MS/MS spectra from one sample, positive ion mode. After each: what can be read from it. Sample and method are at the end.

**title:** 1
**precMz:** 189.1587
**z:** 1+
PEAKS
40.9875;9, 41.0385;30 "C3H5+", 42.0339;9 "C2H4N+", 43.0168;8 "C2H3O+"
43.0414;4, 43.0486;6, 43.0525;5, 44.0504;18
45.0568;7, 55.0529;13, 56.0487;28 "C3H6N+", 56.0602;6
60.0805;79 "C3H10N+", 67.0532;8 "C5H7+", 68.9815;16, 69.0577;16
69.9852;7, 71.0476;6, 84.0807;100 "C5H10N+", 85.0612;6
85.0835;10, 86.0062;4, 86.9955;3, 87.9938;5
105.0010;6, 107.0054;6, 111.0281;4, 130.0856;12 "C6H12NO2+ (C3H9N lost)"
189.1596;6 "C9H21N2O2+ (precursor)"
ID: Composition C9H21N2O2+; not identified further. RT = 52 s Energy setting: 20.

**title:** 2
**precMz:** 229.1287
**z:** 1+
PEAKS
43.0293;4, 44.0496;36 "C2H6N+", 45.0529;6, 70.0651;100 "C4H8N+"
114.0656;9 "C4H8N3O+", 115.0686;5, 116.0706;5 "C5H10NO2+", 166.0968;9 "C8H12N3O+ (CH5NO2 lost)"
184.1078;5 "C8H14N3O2+ (CH3NO lost)", 229.1292;7 "C9H17N4O3+ (precursor)"
ID: Composition C9H17N4O3+; not identified further. Likely class: Carboxylic acids and derivatives. RT = 76 s Energy setting: 20.

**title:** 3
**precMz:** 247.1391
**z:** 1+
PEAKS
43.0185;12 "C2H3O+", 43.0567;14, 44.0494;100 "C2H6N+", 45.0324;6
55.0176;29 "C3H3O+", 57.0336;46 "C3H5O+", 58.0660;14, 61.0299;8
70.0285;11 "C3H4NO+", 70.0647;87 "C4H8N+", 71.0106;16, 71.0479;11
71.0672;8, 71.0864;10, 73.0299;10, 74.0245;12
84.0813;10 "C5H10N+", 86.0599;7 "C4H8NO+", 88.0393;8 "C3H6NO2+", 94.0633;11
114.0651;27 "C4H8N3O+", 116.0666;15, 132.0777;11, 136.0461;41
141.0655;14 "C6H9N2O2+", 142.0836;7, 144.1007;13 "C7H14NO2+", 157.0604;8 "C6H9N2O3+ (C3H10N2O lost)"
160.0804;9, 186.0874;7 "C7H12N3O3+ (C2H7NO lost)", 229.0823;11
ID: Composition C9H19N4O4+; not identified further. This ion alone may not settle the call. RT = 77 s Energy setting: 20.

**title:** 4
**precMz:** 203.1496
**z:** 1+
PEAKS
43.0542;3, 44.0492;10 "C2H6N+", 46.0650;100 "C2H8N+", 70.0651;92 "C4H8N+"
71.0603;40 "C3H7N2+", 72.0817;6, 88.0867;10 "C3H10N3+", 116.0704;11 "C5H10NO2+ (C3H9N3 lost)"
133.0970;4 "C5H13N2O2+ (C3H6N2 lost)", 158.0915;4, 158.1290;5 "C7H16N3O+ (CH3NO lost)", 203.1500;15 "C8H19N4O2+ (precursor)"
ID: Composition C8H19N4O2+; not identified further. RT = 73 s Energy setting: 20.

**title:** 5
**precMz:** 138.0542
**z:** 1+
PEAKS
42.0334;10 "C2H4N+ (C5H4O2 lost)", 42.0488;6, 43.0168;8 "C2H3O+ (C5H5NO lost)", 50.0158;20 "C4H2+•"
51.0225;31 "C4H3+ (C3H5NO2 lost)", 52.0304;26, 53.0386;51 "C4H5+ (C3H3NO2 lost)", 55.0171;6 "C3H3O+ (C4H5NO lost)"
65.0391;17 "C5H5+ (C2H3NO2 lost)", 66.0472;10, 67.0412;16, 67.0536;12 "C5H7+ (C2HNO2 lost)"
70.0670;5, 76.0202;6, 78.0343;6 "C5H4N+ (C2H4O2 lost)", 79.0426;5
92.0491;8 "C6H6N+ (CH2O2 lost)", 93.0533;5, 94.0649;25 "C6H8N+ (CO2 lost)", 96.0421;2
110.0594;5 "C6H8NO+ (CO lost)", 111.0328;4, 138.0544;100 "C7H8NO2+ (precursor)"
ID: Composition C7H8NO2+; not identified further. RT = 78 s Energy setting: 20.

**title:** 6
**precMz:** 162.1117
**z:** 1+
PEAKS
42.0337;3, 43.0178;100 "C2H3O+", 44.0496;14 "C2H6N+", 45.0583;6
57.0335;13 "C3H5O+", 58.0646;33 "C3H8N+", 60.0811;71 "C3H10N+", 69.0328;4
85.0277;18 "C4H5O2+ (C3H11NO lost)", 103.0379;13 "C4H7O3+ (C3H9N lost)", 162.1105;17 "C7H16NO3+ (precursor)"
ID: Composition C7H16NO3+; not identified further. RT = 68 s Energy setting: 20.

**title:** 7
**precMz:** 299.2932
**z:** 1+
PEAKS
41.0381;39 "C3H5+", 43.0556;32, 45.0332;29 "C2H5O+", 55.0548;50 "C4H7+"
57.0698;100 "C4H9+", 71.0849;18 "C5H11+", 116.9407;29, 120.9522;17
132.8995;30, 148.1128;6, 165.8974;19, 189.1637;24
189.8538;6, 247.2390;23, 252.2712;6, 299.2927;16 "C19H39O2+ (precursor)"
ID: Composition C19H39O2+; not identified further. RT = 20 s Energy setting: 20.
Chance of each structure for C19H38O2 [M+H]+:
  30% FA 19:0, CCCCCCCCCCCCCCCCCCC(=O)O
  14% Isopropyl palmitate, CCCCCCCCCCCCCCCC(=O)OC(C)C
  12% Methyl stearate, CCCCCCCCCCCCCCCCCC(=O)OC
  4% Ethyl heptadecanoate, CCCCCCCCCCCCCCCCC(=O)OCC
  40% something else

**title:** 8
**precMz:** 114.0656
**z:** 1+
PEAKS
43.0293;5, 44.0494;100 "C2H6N+ (C2H2N2O lost)"
ID: Composition C4H8N3O+; not identified further. Possibly formed in the source. RT = 69 s Energy setting: 20.

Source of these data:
Species: Homo sapiens
MS platform: Bruker TIMS tof MS
Preparation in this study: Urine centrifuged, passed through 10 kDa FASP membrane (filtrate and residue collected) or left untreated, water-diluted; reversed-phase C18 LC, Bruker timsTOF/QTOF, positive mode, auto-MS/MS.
Material: urine
Extract: FASP residue (concentrate)
Run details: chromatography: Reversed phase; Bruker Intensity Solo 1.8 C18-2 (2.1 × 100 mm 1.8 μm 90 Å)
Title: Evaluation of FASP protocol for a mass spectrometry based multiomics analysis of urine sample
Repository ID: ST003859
